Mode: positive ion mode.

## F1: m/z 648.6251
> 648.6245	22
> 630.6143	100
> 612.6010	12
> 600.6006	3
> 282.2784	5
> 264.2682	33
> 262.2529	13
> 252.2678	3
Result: Fragments are those of a ceramide. Mass fits Cer 42:2;O2, C42H81NO3, as [M+H]+. Only the total of carbons and double bonds is known. tR 515 s.
Peaks: 262.2529: C18H32N+; 264.2682: C18H34N+; 282.2784: C18H36NO+; 648.6245: C42H82NO3+ precursor

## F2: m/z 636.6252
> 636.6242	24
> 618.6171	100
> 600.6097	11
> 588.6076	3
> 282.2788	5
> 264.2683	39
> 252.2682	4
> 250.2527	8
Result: [M+H]+ of Cer 18:1;O2/23:0, C41H81NO3 (rule-based lipid annotation). Double-bond positions are not determined. tR 528 s.
Peaks: 250.2527: C17H32N+; 264.2683: C18H34N+; 282.2788: C18H36NO+; 600.6097: C41H78NO+ (2 H2O lost); 618.6171: C41H80NO2+ (H2O lost); 636.6242: C41H82NO3+ precursor

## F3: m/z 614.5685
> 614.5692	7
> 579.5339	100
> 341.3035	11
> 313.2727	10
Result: Best ion formula, uncertain: C37H76NO5+. tR 530 s.
Peaks: 313.2727: C19H37O3+; 579.5339: C37H71O4+ (H2O + NH3 lost); 614.5692: C37H76NO5+ precursor

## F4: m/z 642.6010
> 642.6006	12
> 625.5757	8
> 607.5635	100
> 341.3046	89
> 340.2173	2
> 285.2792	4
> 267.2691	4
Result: DG 18:0_18:0, C39H76O5, [M+NH4]+; diacylglycerol by its class-specific fragments. tR 530 s.
Peaks: 267.2691: C18H35O+; 341.3046: C21H41O3+; 607.5635: C39H75O4+ (H2O + NH3 lost); 625.5757: C39H77O5+ (NH3 lost); 642.6006: C39H80NO5+ precursor

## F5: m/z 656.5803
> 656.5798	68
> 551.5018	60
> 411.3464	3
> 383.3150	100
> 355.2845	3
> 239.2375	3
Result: Ion C39H78NO6+, likely [M+NH4]+ of C39H74O6; structure open. Likely class: Glycerolipids. (p = 0.99). tR 533 s.
Peaks: 383.3150: C23H43O4+; 551.5018: C35H67O4+; 656.5798: C39H78NO6+ precursor

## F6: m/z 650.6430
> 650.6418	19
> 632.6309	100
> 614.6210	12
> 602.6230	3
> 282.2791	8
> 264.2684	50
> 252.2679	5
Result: Head-group and chain ions give ceramide: Cer 18:1;O2/24:0, C42H83NO3, [M+H]+. Double-bond positions are not determined. tR 535 s.
Peaks: 252.2679: C17H34N+; 264.2684: C18H34N+; 282.2791: C18H36NO+; 614.6210: C42H80NO+ (2 H2O lost); 650.6418: C42H84NO3+ precursor

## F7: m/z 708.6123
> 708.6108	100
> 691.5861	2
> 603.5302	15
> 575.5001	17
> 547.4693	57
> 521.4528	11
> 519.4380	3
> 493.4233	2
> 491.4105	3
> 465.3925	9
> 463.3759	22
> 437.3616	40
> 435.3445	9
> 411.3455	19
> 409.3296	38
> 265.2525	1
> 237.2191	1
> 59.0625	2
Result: triacylglycerol; TG 40:2; C43H78O6; [M+NH4]+. Sum composition; the individual chains are not resolved. tR 535 s.
Peaks: 409.3296: C25H45O4+; 411.3455: C25H47O4+; 437.3616: C27H49O4+; 465.3925: C29H53O4+; 491.4105: C31H55O4+; 691.5861: C43H79O6+ (NH3 lost); 708.6108: C43H82NO6+ precursor

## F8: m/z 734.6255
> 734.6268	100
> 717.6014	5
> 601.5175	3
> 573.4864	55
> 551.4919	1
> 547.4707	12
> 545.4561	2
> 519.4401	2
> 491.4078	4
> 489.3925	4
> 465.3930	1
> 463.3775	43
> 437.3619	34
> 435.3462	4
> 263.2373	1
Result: Lipid: TG 42:3 (C45H80O6, [M+NH4]+). tR 540 s.
Peaks: 435.3462: C27H47O4+; 437.3619: C27H49O4+; 463.3775: C29H51O4+; 489.3925: C31H53O4+; 491.4078: C31H55O4+; 545.4561: C35H61O4+; 547.4707: C35H63O4+; 573.4864: C37H65O4+; 601.5175: C39H69O4+; 717.6014: C45H81O6+ (NH3 lost); 734.6268: C45H84NO6+ precursor

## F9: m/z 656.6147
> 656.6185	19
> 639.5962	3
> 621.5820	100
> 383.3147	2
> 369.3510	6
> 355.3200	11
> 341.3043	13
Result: Best ion formula, uncertain: C40H82NO5+. tR 548 s.
Peaks: 341.3043: C21H41O3+; 355.3200: C22H43O3+; 621.5820: C40H77O4+ (H2O + NH3 lost); 656.6185: C40H82NO5+ precursor

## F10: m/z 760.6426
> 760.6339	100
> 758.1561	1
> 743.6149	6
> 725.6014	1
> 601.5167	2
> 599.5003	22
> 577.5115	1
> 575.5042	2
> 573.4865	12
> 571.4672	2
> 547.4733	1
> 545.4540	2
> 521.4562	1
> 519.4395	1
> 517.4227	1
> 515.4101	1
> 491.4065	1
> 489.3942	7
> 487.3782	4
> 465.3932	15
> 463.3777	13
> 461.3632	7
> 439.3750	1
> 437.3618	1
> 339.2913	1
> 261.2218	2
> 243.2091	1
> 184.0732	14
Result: triacylglycerol; TG 44:4; C47H82O6; [M+NH4]+. tR 549 s.
Peaks: 261.2218: C18H29O+; 437.3618: C27H49O4+; 461.3632: C29H49O4+; 463.3777: C29H51O4+; 465.3932: C29H53O4+; 487.3782: C31H51O4+; 489.3942: C31H53O4+; 515.4101: C33H55O4+; 519.4395: C33H59O4+; 545.4540: C35H61O4+; 547.4733: C35H63O4+; 573.4865: C37H65O4+; 575.5042: C37H67O4+; 601.5167: C39H69O4+

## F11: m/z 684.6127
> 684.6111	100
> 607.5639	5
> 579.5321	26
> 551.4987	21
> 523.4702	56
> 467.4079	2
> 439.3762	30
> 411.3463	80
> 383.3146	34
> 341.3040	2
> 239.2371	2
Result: Level 3: TG 38:0 | C41H78O6 | [M+NH4]+. Only the total of carbons and double bonds is known. tR 554 s.
Peaks: 383.3146: C23H43O4+; 411.3463: C25H47O4+; 523.4702: C33H63O4+; 579.5321: C37H71O4+; 607.5639: C39H75O4+ (C2H7NO2 lost); 684.6111: C41H82NO6+ precursor

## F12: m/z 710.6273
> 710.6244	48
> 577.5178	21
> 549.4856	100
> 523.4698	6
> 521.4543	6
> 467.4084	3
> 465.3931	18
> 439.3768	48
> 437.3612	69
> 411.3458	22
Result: Level 3: TG 40:1 | C43H80O6 | [M+NH4]+. tR 555 s.
Peaks: 411.3458: C25H47O4+; 437.3612: C27H49O4+; 439.3768: C27H51O4+; 465.3931: C29H53O4+; 521.4543: C33H61O4+; 523.4698: C33H63O4+; 549.4856: C35H65O4+; 577.5178: C37H69O4+; 710.6244: C43H84NO6+ precursor

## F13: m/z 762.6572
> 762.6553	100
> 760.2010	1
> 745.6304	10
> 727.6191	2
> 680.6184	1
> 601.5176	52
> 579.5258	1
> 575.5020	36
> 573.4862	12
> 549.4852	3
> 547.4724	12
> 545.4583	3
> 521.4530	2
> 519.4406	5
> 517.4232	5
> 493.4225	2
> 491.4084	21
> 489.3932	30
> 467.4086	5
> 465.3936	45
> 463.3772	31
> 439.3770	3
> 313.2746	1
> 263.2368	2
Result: triacylglycerol; TG 44:3; C47H84O6; [M+NH4]+. Sum composition; the individual chains are not resolved. tR 563 s.
Peaks: 263.2368: C18H31O+; 439.3770: C27H51O4+; 463.3772: C29H51O4+; 465.3936: C29H53O4+; 467.4086: C29H55O4+; 489.3932: C31H53O4+; 491.4084: C31H55O4+; 517.4232: C33H57O4+; 519.4406: C33H59O4+; 545.4583: C35H61O4+; 547.4724: C35H63O4+; 573.4862: C37H65O4+; 575.5020: C37H67O4+; 601.5176: C39H69O4+; 762.6553: C47H88NO6+ precursor

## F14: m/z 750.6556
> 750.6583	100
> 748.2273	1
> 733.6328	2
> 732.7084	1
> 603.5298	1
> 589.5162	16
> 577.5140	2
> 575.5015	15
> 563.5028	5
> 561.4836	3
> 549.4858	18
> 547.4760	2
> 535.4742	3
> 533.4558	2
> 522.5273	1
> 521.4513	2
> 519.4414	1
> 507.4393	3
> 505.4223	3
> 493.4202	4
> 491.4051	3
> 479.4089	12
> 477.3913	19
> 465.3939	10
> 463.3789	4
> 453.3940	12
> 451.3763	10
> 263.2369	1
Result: Level 3: TG 43:2 | C46H84O6 | [M+NH4]+. tR 568 s.
Peaks: 263.2369: C18H31O+; 451.3763: C28H51O4+; 453.3940: C28H53O4+; 463.3789: C29H51O4+; 465.3939: C29H53O4+; 479.4089: C30H55O4+; 507.4393: C32H59O4+; 519.4414: C33H59O4+; 533.4558: C34H61O4+; 535.4742: C34H63O4+; 547.4760: C35H63O4+; 549.4858: C35H65O4+; 563.5028: C36H67O4+; 575.5015: C37H67O4+; 733.6328: C46H85O6+ (NH3 lost); 750.6583: C46H88NO6+ precursor

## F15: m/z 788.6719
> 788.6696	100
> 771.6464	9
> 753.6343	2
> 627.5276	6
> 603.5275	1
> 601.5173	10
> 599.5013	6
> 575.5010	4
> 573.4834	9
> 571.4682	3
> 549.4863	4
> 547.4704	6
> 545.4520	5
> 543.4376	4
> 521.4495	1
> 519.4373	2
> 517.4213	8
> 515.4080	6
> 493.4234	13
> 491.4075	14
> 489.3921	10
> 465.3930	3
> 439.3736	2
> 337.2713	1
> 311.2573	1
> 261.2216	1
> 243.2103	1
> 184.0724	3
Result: Lipid: TG 46:4 (C49H86O6, [M+NH4]+). tR 568 s.
Peaks: 243.2103: C18H27+; 261.2216: C18H29O+; 311.2573: C19H35O3+; 465.3930: C29H53O4+; 489.3921: C31H53O4+; 491.4075: C31H55O4+; 493.4234: C31H57O4+; 515.4080: C33H55O4+; 547.4704: C35H63O4+; 549.4863: C35H65O4+; 575.5010: C37H67O4+; 599.5013: C39H67O4+; 601.5173: C39H69O4+; 771.6464: C49H87O6+ (NH3 lost); 788.6696: C49H90NO6+ precursor

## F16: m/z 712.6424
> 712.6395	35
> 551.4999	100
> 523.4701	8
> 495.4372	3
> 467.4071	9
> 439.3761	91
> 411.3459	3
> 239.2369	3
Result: triacylglycerol; TG 40:0; C43H82O6; [M+NH4]+. tR 571 s.
Peaks: 523.4701: C33H63O4+; 712.6395: C43H86NO6+ precursor

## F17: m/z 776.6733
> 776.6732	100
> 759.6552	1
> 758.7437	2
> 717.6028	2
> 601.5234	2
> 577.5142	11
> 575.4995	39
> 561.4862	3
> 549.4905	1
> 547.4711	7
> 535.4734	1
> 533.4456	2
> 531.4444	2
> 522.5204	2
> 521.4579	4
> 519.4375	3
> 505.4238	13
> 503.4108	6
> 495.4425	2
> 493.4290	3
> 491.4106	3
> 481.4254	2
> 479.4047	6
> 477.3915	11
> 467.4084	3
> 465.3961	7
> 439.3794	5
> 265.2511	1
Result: [M+NH4]+ of TG 45:3, C48H86O6 (rule-based lipid annotation). tR 574 s.
Peaks: 439.3794: C27H51O4+; 465.3961: C29H53O4+; 467.4084: C29H55O4+; 481.4254: C30H57O4+; 491.4106: C31H55O4+; 493.4290: C31H57O4+; 495.4425: C31H59O4+; 503.4108: C32H55O4+; 505.4238: C32H57O4+; 521.4579: C33H61O4+; 531.4444: C34H59O4+; 547.4711: C35H63O4+; 561.4862: C36H65O4+; 601.5234: C39H69O4+; 717.6028: C45H81O6+ (C3H9N lost); 776.6732: C48H90NO6+ precursor

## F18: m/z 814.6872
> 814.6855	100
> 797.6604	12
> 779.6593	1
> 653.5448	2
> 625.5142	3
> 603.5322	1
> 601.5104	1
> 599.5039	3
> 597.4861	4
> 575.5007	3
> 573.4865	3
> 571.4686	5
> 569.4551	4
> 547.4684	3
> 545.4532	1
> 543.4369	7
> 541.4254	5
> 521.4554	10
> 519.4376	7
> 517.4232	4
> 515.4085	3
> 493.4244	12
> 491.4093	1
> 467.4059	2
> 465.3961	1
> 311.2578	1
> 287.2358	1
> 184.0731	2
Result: Level 3: TG 48:5 | C51H88O6 | [M+NH4]+. tR 574 s.
Peaks: 287.2358: C20H31O+; 311.2578: C19H35O3+; 465.3961: C29H53O4+; 491.4093: C31H55O4+; 493.4244: C31H57O4+; 515.4085: C33H55O4+; 517.4232: C33H57O4+; 521.4554: C33H61O4+; 541.4254: C35H57O4+; 569.4551: C37H61O4+; 573.4865: C37H65O4+; 597.4861: C39H65O4+; 599.5039: C39H67O4+; 603.5322: C39H71O4+; 779.6593: C51H87O5+ (H2O + NH3 lost); 814.6855: C51H92NO6+ precursor

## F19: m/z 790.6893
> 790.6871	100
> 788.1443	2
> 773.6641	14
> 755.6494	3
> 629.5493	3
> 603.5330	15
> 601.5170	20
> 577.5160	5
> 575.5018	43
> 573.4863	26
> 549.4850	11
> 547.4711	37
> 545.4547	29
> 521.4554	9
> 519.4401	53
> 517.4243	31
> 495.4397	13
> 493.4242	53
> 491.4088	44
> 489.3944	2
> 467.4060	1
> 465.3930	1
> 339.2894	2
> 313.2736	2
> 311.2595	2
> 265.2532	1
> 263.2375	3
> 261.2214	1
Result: Level 3: TG 46:3 | C49H88O6 | [M+NH4]+. tR 581 s.
Peaks: 263.2375: C18H31O+; 491.4088: C31H55O4+; 493.4242: C31H57O4+; 495.4397: C31H59O4+; 517.4243: C33H57O4+; 519.4401: C33H59O4+; 521.4554: C33H61O4+; 545.4547: C35H61O4+; 547.4711: C35H63O4+; 573.4863: C37H65O4+; 575.5018: C37H67O4+; 601.5170: C39H69O4+; 603.5330: C39H71O4+; 629.5493: C41H73O4+; 773.6641: C49H89O6+ (NH3 lost); 790.6871: C49H92NO6+ precursor

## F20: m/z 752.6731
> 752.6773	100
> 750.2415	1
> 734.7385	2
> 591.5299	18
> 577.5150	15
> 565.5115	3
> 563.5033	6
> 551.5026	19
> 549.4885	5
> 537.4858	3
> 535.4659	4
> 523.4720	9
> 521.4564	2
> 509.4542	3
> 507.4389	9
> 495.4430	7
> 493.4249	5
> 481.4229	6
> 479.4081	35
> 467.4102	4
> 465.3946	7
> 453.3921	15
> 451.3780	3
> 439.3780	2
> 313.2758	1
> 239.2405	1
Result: triacylglycerol; TG 43:1; C46H86O6; [M+NH4]+. Only the total of carbons and double bonds is known. tR 586 s.
Peaks: 439.3780: C27H51O4+; 451.3780: C28H51O4+; 453.3921: C28H53O4+; 465.3946: C29H53O4+; 467.4102: C29H55O4+; 479.4081: C30H55O4+; 493.4249: C31H57O4+; 495.4430: C31H59O4+; 507.4389: C32H59O4+; 509.4542: C32H61O4+; 521.4564: C33H61O4+; 523.4720: C33H63O4+; 537.4858: C34H65O4+; 549.4885: C35H65O4+; 551.5026: C35H67O4+; 563.5033: C36H67O4+; 752.6773: C46H90NO6+ precursor

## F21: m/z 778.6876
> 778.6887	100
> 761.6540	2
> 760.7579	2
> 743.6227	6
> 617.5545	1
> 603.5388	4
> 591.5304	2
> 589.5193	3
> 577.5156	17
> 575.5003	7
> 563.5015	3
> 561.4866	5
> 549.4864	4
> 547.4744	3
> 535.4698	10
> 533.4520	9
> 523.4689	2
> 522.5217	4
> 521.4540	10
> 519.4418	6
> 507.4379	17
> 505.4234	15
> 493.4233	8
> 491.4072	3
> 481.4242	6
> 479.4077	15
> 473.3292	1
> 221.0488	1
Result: Level 3: TG 45:2 | C48H88O6 | [M+NH4]+. tR 586 s.
Peaks: 479.4077: C30H55O4+; 481.4242: C30H57O4+; 493.4233: C31H57O4+; 505.4234: C32H57O4+; 519.4418: C33H59O4+; 535.4698: C34H63O4+; 547.4744: C35H63O4+; 549.4864: C35H65O4+; 561.4866: C36H65O4+; 563.5015: C36H67O4+; 589.5193: C38H69O4+; 603.5388: C39H71O4+; 617.5545: C40H73O4+; 778.6887: C48H92NO6+ precursor

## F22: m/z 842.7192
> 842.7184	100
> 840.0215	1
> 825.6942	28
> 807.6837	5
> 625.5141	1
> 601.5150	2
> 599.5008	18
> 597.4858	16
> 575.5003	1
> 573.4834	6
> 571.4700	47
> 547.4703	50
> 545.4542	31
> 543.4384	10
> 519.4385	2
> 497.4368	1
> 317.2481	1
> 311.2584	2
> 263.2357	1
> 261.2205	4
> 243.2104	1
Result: [M+NH4]+ of TG 50:5, C53H92O6 (rule-based lipid annotation). tR 587 s.
Peaks: 261.2205: C18H29O+; 311.2584: C19H35O3+; 545.4542: C35H61O4+; 547.4703: C35H63O4+; 571.4700: C37H63O4+; 597.4858: C39H65O4+; 599.5008: C39H67O4+; 807.6837: C53H91O5+ (H2O + NH3 lost); 825.6942: C53H93O6+ (NH3 lost); 842.7184: C53H96NO6+ precursor

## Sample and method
Organism: Homo sapiens
Material: fasted plasma
Clinical group: bipolar disorder (type I)
Method: positive mode QTOF
Project: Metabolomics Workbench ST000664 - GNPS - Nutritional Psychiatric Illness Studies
